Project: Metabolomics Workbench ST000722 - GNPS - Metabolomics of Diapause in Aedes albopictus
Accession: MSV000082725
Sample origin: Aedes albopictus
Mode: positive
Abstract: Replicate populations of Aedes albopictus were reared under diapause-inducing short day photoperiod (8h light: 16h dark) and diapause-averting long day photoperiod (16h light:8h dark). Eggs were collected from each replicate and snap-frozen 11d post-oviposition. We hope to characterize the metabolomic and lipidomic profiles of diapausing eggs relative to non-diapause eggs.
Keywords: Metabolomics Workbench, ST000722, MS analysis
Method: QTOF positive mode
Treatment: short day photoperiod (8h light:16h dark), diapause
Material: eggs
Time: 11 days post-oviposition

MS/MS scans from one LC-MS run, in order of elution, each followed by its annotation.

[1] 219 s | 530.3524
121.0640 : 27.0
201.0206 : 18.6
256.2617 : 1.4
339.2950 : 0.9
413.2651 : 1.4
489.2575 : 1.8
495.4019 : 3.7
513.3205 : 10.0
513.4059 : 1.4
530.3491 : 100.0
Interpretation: Ion C28H52NO6S+, likely [M+NH4]+ of C28H48O6S; structure open. (p = 0.94).
Peak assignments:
- 530.3491: precursor
- 513.3205: C28H49O6S+ loss of NH3
- 256.2617: C16H34NO+
- 121.0640: C8H9O+
Ranked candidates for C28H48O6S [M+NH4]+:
- CCCCCCCCCCCCCCCCCCCC(=O)OCCc1ccc(OS(=O)(=O)O)cc1 (in silico): 0.21
- other: 0.79

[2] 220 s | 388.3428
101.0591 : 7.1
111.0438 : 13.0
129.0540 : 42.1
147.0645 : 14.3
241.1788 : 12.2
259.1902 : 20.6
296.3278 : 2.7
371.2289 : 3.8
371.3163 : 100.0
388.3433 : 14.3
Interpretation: Ion formula C22H46NO4+; adduct and structure open. (p = 1.00).
Peak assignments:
- 388.3433: precursor
- 371.3163: C22H43O4+ loss of NH3
- 259.1902: C14H27O4+
- 147.0645: C6H11O4+
- 129.0540: C6H9O3+
- 111.0438: C6H7O2+
- 101.0591: C5H9O2+

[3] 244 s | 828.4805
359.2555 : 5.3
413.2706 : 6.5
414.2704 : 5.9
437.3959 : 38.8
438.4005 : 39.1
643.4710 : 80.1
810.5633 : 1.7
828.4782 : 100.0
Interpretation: [M+H]+ of PS 40:10, C46H70NO10P (rule-based lipid annotation).
Peak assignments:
- 828.4782: precursor
- 437.3959: C28H53O3+
- 359.2555: C23H35O3+

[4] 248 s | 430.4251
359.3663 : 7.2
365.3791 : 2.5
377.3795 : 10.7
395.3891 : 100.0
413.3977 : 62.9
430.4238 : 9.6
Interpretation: Ion formula C26H56NO3+; adduct and structure open. (p = 1.00).
Peak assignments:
- 430.4238: precursor
- 413.3977: C26H53O3+ loss of NH3
- 395.3891: C26H51O2+ loss of H2O + NH3
- 377.3795: C26H49O+ loss of 2 H2O + NH3
- 359.3663: C26H47+ loss of H9NO3

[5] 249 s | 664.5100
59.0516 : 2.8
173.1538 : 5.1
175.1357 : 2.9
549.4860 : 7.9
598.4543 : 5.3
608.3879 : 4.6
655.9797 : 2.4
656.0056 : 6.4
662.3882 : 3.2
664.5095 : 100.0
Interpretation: Unknown.
